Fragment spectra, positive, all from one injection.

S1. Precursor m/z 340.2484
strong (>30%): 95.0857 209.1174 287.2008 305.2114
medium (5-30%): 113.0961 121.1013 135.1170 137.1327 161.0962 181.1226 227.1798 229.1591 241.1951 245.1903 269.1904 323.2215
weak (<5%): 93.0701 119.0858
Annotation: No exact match. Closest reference: Oxandrolone, CC12COC(=O)CC1CCC1C2CCC2(C)C1CCC2(C)O ([M+NH4]+ 324.2533), shifted by +15.9949 (+O). Formula C19H30O4, [M+NH4]+. The formula is firmer than the structure. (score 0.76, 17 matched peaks). Eluted at 8.3 min.
Fragment ions: 323.2215 C19H31O4+ | 305.2114 C19H29O3+ | 287.2008 C19H27O2+ | 269.1904 C19H25O+ | 245.1903 C17H25O+ | 135.1170 C10H15+ | 121.1013 C9H13+ | 119.0858 C9H11+ | 95.0857 C7H11+ | 93.0701 C7H9+

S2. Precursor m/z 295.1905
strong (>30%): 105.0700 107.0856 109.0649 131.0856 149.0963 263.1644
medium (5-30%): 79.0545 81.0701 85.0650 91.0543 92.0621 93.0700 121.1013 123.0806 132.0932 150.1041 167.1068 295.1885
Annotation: Ion formula C17H27O4+; adduct and structure open. Estimated probability 1.00. Eluted at 9.3 min.
Fragment ions: 295.1885 C17H27O4+ (precursor) | 263.1644 C16H23O3+ | 167.1068 C10H15O2+ | 149.0963 C10H13O+ | 131.0856 C10H11+ | 123.0806 C8H11O+ | 121.1013 C9H13+ | 109.0649 C7H9O+ | 107.0856 C8H11+ | 105.0700 C8H9+ | 93.0700 C7H9+ | 91.0543 C7H7+ | 85.0650 C5H9O+ | 81.0701 C6H9+ | 79.0545 C6H7+

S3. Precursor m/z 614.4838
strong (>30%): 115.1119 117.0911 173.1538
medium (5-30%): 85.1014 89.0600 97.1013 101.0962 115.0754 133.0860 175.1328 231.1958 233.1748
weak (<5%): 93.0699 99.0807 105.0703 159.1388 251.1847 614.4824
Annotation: Ion C31H68NO10+, likely [M+NH4]+ of C31H64O10; structure open. Class: Organooxygen compounds. Estimated probability 0.97. Eluted at 10.9 min.
Fragment ions: 614.4824 C31H68NO10+ (precursor) | 233.1748 C12H25O4+ | 231.1958 C13H27O3+ | 175.1328 C9H19O3+ | 173.1538 C10H21O2+ | 159.1388 C9H19O2+ | 133.0860 C6H13O3+ | 117.0911 C6H13O2+ | 115.1119 C7H15O+ | 115.0754 C6H11O2+ | 101.0962 C6H13O+ | 97.1013 C7H13+ | 89.0600 C4H9O2+ | 85.1014 C6H13+
Candidates for C31H64O10 [M+NH4]+, with the chance of each: CCCCOCC(C)OCC(C)OCC(C)OCC(C)OCC(C)OCC(C)OCC(C)OCC(C)OCC(C)O, p=43% | CCCCOC(C)COC(C)COC(C)COC(C)COC(C)COC(C)COC(C)COC(C)COC(C)CO, p=14% | something else, p=43%

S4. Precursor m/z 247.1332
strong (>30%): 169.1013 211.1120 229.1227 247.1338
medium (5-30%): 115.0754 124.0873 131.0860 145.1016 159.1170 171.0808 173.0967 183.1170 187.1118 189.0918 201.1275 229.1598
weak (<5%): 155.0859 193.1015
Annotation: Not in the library, but it fragments like 14-Hydroxy-Parthenolide (C=C1C(=O)OC2C1CCC(CO)=CCCC1(C)OC21) offset by -18.0106 = -H2O. Ion formula C15H19O3+. The formula is firmer than the structure. Eluted at 8.7 min.
Fragment ions: 247.1338 C15H19O3+ (precursor) | 229.1227 C15H17O2+ | 211.1120 C15H15O+ | 201.1275 C14H17O+ | 193.1015 C15H13+ | 189.0918 C12H13O2+ | 187.1118 C13H15O+ | 183.1170 C14H15+ | 173.0967 C12H13O+ | 171.0808 C12H11O+ | 169.1013 C13H13+ | 159.1170 C12H15+ | 155.0859 C12H11+ | 145.1016 C11H13+ | 131.0860 C10H11+

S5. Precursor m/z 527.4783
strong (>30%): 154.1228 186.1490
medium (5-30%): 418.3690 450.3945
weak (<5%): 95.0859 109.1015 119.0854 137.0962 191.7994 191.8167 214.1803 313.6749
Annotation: Best ion formula, uncertain: C31H63N2O4+. Estimated probability 0.51. Eluted at 12.2 min.
Fragment ions: 450.3945 C28H52NO3+ | 186.1490 C10H20NO2+ | 154.1228 C9H16NO+ | 109.1015 C8H13+

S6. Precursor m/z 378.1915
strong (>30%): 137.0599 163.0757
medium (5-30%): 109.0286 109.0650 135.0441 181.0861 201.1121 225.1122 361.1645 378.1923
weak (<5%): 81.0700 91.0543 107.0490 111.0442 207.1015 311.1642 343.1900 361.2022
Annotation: Ion formula C20H28NO6+; adduct and structure open. Class: Organooxygen compounds. Estimated probability 1.00. Eluted at 9.3 min.
Fragment ions: 378.1923 C20H28NO6+ (precursor) | 361.1645 C20H25O6+ | 225.1122 C12H17O4+ | 201.1121 C10H17O4+ | 181.0861 C10H13O3+ | 163.0757 C10H11O2+ | 137.0599 C8H9O2+ | 135.0441 C8H7O2+ | 111.0442 C6H7O2+ | 109.0650 C7H9O+ | 109.0286 C6H5O2+

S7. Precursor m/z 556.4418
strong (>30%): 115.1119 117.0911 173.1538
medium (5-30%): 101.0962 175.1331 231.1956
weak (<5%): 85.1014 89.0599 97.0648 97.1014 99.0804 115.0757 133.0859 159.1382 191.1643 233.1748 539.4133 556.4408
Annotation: Ion C28H62NO9+, likely [M+NH4]+ of C28H58O9; structure open. Class: Organooxygen compounds. Estimated probability 0.99. Eluted at 10.7 min.
Fragment ions: 556.4408 C28H62NO9+ (precursor) | 233.1748 C12H25O4+ | 231.1956 C13H27O3+ | 175.1331 C9H19O3+ | 173.1538 C10H21O2+ | 117.0911 C6H13O2+ | 115.1119 C7H15O+ | 101.0962 C6H13O+ | 89.0599 C4H9O2+
Candidates for C28H58O9 [M+NH4]+, with the chance of each: CCCCOCC(C)OCC(C)OCC(C)OCC(C)OCC(C)OCC(C)OCC(C)OCC(C)O, p=26% | CCCCOC(C)COC(C)COC(C)COC(C)COC(C)COC(C)COC(C)COC(C)CO, p=6% | something else, p=68%

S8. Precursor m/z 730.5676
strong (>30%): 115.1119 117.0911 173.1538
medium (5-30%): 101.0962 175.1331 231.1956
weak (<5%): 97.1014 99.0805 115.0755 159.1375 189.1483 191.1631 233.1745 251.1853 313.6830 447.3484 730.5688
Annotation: Ion C37H80NO12+, likely [M+NH4]+ of C37H76O12; structure open. Class: Organooxygen compounds. Estimated probability 0.91. Eluted at 11.2 min.
Fragment ions: 730.5688 C37H80NO12+ (precursor) | 231.1956 C13H27O3+ | 175.1331 C9H19O3+ | 173.1538 C10H21O2+ | 117.0911 C6H13O2+ | 115.1119 C7H15O+ | 101.0962 C6H13O+ | 97.1014 C7H13+
Candidates for C37H76O12 [M+NH4]+, with the chance of each: CCCCOCC(C)OCC(C)OCC(C)OCC(C)OCC(C)OCC(C)OCC(C)OCC(C)OCC(C)OCC(C)OCC(C)O, p=38% | CCCCOC(C)COC(C)COC(C)COC(C)COC(C)COC(C)COC(C)COC(C)COC(C)COC(C)COC(C)CO, p=13% | CCCCOCCCOCCCOCCCOCCCOCCCOCCCOCCCOCCCOCCCOCCCOCCCO, p=3% | something else, p=46%

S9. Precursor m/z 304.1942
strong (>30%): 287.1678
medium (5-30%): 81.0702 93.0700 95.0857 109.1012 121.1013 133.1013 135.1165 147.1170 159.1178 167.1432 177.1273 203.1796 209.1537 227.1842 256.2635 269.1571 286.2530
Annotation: Ion formula C15H30NO3S+; adduct and structure open. Estimated probability 1.00. Eluted at 9.3 min.
Fragment ions: 287.1678 C15H27O3S+ | 269.1571 C15H25O2S+ | 209.1537 C13H21O2+ | 203.1796 C15H23+ | 177.1273 C12H17O+ | 167.1432 C11H19O+ | 159.1178 C12H15+ | 147.1170 C11H15+ | 135.1165 C10H15+ | 133.1013 C10H13+ | 121.1013 C9H13+ | 109.1012 C8H13+ | 95.0857 C7H11+ | 93.0700 C7H9+ | 81.0702 C6H9+

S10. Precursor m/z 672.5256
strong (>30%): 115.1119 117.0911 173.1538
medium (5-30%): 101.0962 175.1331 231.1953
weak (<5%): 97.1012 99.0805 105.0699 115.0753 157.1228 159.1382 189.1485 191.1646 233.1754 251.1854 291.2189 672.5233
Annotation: Ion C34H74NO11+, likely [M+NH4]+ of C34H70O11; structure open. Class: Organooxygen compounds. Estimated probability 0.95. Eluted at 11.0 min.
Fragment ions: 672.5233 C34H74NO11+ (precursor) | 231.1953 C13H27O3+ | 175.1331 C9H19O3+ | 173.1538 C10H21O2+ | 117.0911 C6H13O2+ | 115.1119 C7H15O+ | 115.0753 C6H11O2+ | 101.0962 C6H13O+
Candidates for C34H70O11 [M+NH4]+, with the chance of each: CCCCOC(C)COC(C)COC(C)COC(C)COC(C)COC(C)COC(C)COC(C)COC(C)COC(C)CO, p=15% | CCCCOCC(C)OCC(C)OCC(C)OCC(C)OCC(C)OCC(C)OCC(C)OCC(C)OCC(C)OCC(C)O (in silico), p=12% | something else, p=73%

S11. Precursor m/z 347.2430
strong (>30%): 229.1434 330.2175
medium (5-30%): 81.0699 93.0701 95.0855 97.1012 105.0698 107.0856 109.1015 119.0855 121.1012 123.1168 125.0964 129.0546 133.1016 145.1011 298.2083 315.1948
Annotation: Ion formula C18H35O6+; adduct and structure open. This ion alone may not settle the call. Estimated probability 0.97. Eluted at 10.4 min.
Fragment ions: 229.1434 C12H21O4+ | 145.1011 C11H13+ | 133.1016 C10H13+ | 129.0546 C6H9O3+ | 125.0964 C8H13O+ | 123.1168 C9H15+ | 121.1012 C9H13+ | 119.0855 C9H11+ | 109.1015 C8H13+ | 107.0856 C8H11+ | 105.0698 C8H9+ | 97.1012 C7H13+ | 95.0855 C7H11+ | 93.0701 C7H9+ | 81.0699 C6H9+

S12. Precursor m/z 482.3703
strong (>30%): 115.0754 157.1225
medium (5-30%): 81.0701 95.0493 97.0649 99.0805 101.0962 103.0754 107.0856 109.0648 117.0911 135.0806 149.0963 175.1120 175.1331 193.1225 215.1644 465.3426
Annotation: Ion C24H52NO8+, likely [M+NH4]+ of C24H48O8; structure open. Estimated probability 0.92. Eluted at 9.8 min.
Fragment ions: 465.3426 C24H49O8+ | 215.1644 C12H23O3+ | 193.1225 C12H17O2+ | 175.1331 C9H19O3+ | 175.1120 C12H15O+ | 157.1225 C9H17O2+ | 149.0963 C10H13O+ | 135.0806 C9H11O+ | 117.0911 C6H13O2+ | 115.0754 C6H11O2+ | 109.0648 C7H9O+ | 107.0856 C8H11+ | 103.0754 C5H11O2+ | 101.0962 C6H13O+ | 99.0805 C6H11O+ | 97.0649 C6H9O+ | 95.0493 C6H7O+ | 81.0701 C6H9+

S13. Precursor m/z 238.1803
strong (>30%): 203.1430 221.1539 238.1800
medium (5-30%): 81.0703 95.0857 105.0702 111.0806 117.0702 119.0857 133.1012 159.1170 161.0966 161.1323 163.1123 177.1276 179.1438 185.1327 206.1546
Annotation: Ion formula C14H24NO2+; adduct and structure open. Estimated probability 0.98. Eluted at 8.7 min.
Fragment ions: 238.1800 C14H24NO2+ (precursor) | 221.1539 C14H21O2+ | 206.1546 C13H20NO+ | 203.1430 C14H19O+ | 185.1327 C14H17+ | 179.1438 C12H19O+ | 177.1276 C12H17O+ | 163.1123 C11H15O+ | 161.1323 C12H17+ | 161.0966 C11H13O+ | 159.1170 C12H15+ | 133.1012 C10H13+ | 119.0857 C9H11+ | 117.0702 C9H9+ | 111.0806 C7H11O+ | 105.0702 C8H9+ | 95.0857 C7H11+ | 81.0703 C6H9+

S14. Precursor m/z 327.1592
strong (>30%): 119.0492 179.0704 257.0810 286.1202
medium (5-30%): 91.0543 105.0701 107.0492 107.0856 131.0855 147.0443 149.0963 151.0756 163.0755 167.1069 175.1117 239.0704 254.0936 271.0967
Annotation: Ion formula C20H23O4+; adduct and structure open. Estimated probability 1.00. Eluted at 8.1 min.
Fragment ions: 286.1202 C17H18O4+• | 271.0967 C16H15O4+ | 257.0810 C15H13O4+ | 254.0936 C16H14O3+• | 239.0704 C15H11O3+ | 179.0704 C10H11O3+ | 175.1117 C12H15O+ | 167.1069 C10H15O2+ | 163.0755 C10H11O2+ | 151.0756 C9H11O2+ | 149.0963 C10H13O+ | 147.0443 C9H7O2+ | 131.0855 C10H11+ | 119.0492 C8H7O+ | 107.0856 C8H11+ | 107.0492 C7H7O+ | 105.0701 C8H9+ | 91.0543 C7H7+

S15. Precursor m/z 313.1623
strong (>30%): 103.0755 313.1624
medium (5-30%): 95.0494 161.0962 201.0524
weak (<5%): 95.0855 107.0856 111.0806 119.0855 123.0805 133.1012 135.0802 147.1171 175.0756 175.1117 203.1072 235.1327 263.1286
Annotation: Ion C14H26NaO6+, likely [M+Na]+ of C14H26O6; structure open. This ion alone may not settle the call. Estimated probability 0.93. Eluted at 7.1 min.
Fragment ions: 313.1624 C14H26NaO6+ (precursor) | 235.1327 C14H19O3+ | 203.1072 C13H15O2+ | 175.1117 C12H15O+ | 175.0756 C11H11O2+ | 161.0962 C11H13O+ | 147.1171 C11H15+ | 135.0802 C9H11O+ | 133.1012 C10H13+ | 123.0805 C8H11O+ | 119.0855 C9H11+ | 111.0806 C7H11O+ | 107.0856 C8H11+ | 103.0755 C5H11O2+ | 95.0855 C7H11+ | 95.0494 C6H7O+

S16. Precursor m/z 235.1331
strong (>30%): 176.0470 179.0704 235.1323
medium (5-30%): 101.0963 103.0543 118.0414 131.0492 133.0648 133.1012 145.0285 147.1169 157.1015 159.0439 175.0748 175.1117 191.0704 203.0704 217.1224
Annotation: Ion formula C14H19O3+; adduct and structure open. Estimated probability 0.99. Eluted at 7.0 min.
Fragment ions: 235.1323 C14H19O3+ (precursor) | 217.1224 C14H17O2+ | 191.0704 C11H11O3+ | 179.0704 C10H11O3+ | 175.1117 C12H15O+ | 175.0748 C11H11O2+ | 157.1015 C12H13+ | 147.1169 C11H15+ | 133.1012 C10H13+ | 133.0648 C9H9O+ | 131.0492 C9H7O+ | 118.0414 C8H6O+• | 103.0543 C8H7+ | 101.0963 C6H13O+

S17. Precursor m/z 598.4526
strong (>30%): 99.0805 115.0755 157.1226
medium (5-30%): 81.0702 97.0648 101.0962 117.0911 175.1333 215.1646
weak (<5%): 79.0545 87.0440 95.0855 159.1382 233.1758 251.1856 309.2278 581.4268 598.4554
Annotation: Ion C30H64NO10+, likely [M+NH4]+ of C30H60O10; structure open. Class: Organooxygen compounds. Estimated probability 0.91. Eluted at 10.4 min.
Fragment ions: 598.4554 C30H64NO10+ (precursor) | 215.1646 C12H23O3+ | 175.1333 C9H19O3+ | 157.1226 C9H17O2+ | 117.0911 C6H13O2+ | 115.0755 C6H11O2+ | 101.0962 C6H13O+ | 99.0805 C6H11O+ | 97.0648 C6H9O+ | 81.0702 C6H9+
Candidates for C30H60O10 [M+NH4]+, with the chance of each: C=CCOCC(C)OCC(C)OCC(C)OCC(C)OCC(C)OCC(C)OCC(C)OCC(C)OCC(C)O (in silico), p=16% | C=CCOC(C)COC(C)COC(C)COC(C)COC(C)COC(C)COC(C)COC(C)COC(C)CO (in silico), p=4% | 1,5,9,13,17,21,25,29,33,37-decaoxacyclotetracontane, C1COCCCOCCCOCCCOCCCOCCCOCCCOCCCOCCCOCCCOC1, p=3% | something else, p=77%

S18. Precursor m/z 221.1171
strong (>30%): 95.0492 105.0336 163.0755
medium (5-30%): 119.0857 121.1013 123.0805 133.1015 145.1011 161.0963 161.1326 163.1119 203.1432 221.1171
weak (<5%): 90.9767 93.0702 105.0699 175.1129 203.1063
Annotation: Ion formula C13H17O3+; adduct and structure open. Estimated probability 1.00. Eluted at 7.7 min.
Fragment ions: 221.1171 C13H17O3+ (precursor) | 203.1063 C13H15O2+ | 175.1129 C12H15O+ | 163.1119 C11H15O+ | 163.0755 C10H11O2+ | 161.0963 C11H13O+ | 145.1011 C11H13+ | 133.1015 C10H13+ | 123.0805 C8H11O+ | 121.1013 C9H13+ | 119.0857 C9H11+ | 105.0699 C8H9+ | 105.0336 C7H5O+ | 95.0492 C6H7O+

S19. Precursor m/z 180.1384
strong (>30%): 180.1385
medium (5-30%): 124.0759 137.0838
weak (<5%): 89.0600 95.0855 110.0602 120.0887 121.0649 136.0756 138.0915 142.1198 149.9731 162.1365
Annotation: Ion formula C11H18NO+; adduct and structure open. Estimated probability 1.00. Eluted at 8.8 min.
Fragment ions: 180.1385 C11H18NO+ (precursor) | 138.0915 C8H12NO+ | 137.0838 C8H11NO+• | 136.0756 C8H10NO+ | 124.0759 C7H10NO+ | 110.0602 C6H8NO+ | 95.0855 C7H11+

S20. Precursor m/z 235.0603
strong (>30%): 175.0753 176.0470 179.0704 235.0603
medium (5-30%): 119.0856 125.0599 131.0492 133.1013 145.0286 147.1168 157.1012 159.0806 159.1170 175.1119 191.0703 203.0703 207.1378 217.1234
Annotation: Ion formula C12H11O5+; adduct and structure open. Estimated probability 1.00. Eluted at 7.4 min.
Fragment ions: 235.0603 C12H11O5+ (precursor) | 191.0703 C11H11O3+ | 179.0704 C10H11O3+ | 176.0470 C10H8O3+• | 145.0286 C9H5O2+ | 131.0492 C9H7O+ | 119.0856 C9H11+

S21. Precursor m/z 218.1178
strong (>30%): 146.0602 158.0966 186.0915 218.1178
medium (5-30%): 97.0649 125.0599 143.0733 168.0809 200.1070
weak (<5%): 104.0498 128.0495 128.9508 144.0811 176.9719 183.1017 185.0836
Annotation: Ion C13H16NO2+, likely [M+H]+ of C13H15NO2; structure open. Estimated probability 0.77. Eluted at 7.8 min.
Fragment ions: 218.1178 C13H16NO2+ (precursor) | 200.1070 C13H14NO+ | 186.0915 C12H12NO+ | 168.0809 C12H10N+ | 158.0966 C11H12N+ | 146.0602 C9H8NO+ | 125.0599 C7H9O2+ | 97.0649 C6H9O+

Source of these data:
Source given for the study: environmental samples
MS platform: Q Exactive
Study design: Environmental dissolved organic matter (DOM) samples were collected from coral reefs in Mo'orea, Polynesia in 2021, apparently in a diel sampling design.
Setting: coral reef
Material: reef water dissolved organic matter
Title: Moorea2021 Diel PearlJam Recharge
Accession: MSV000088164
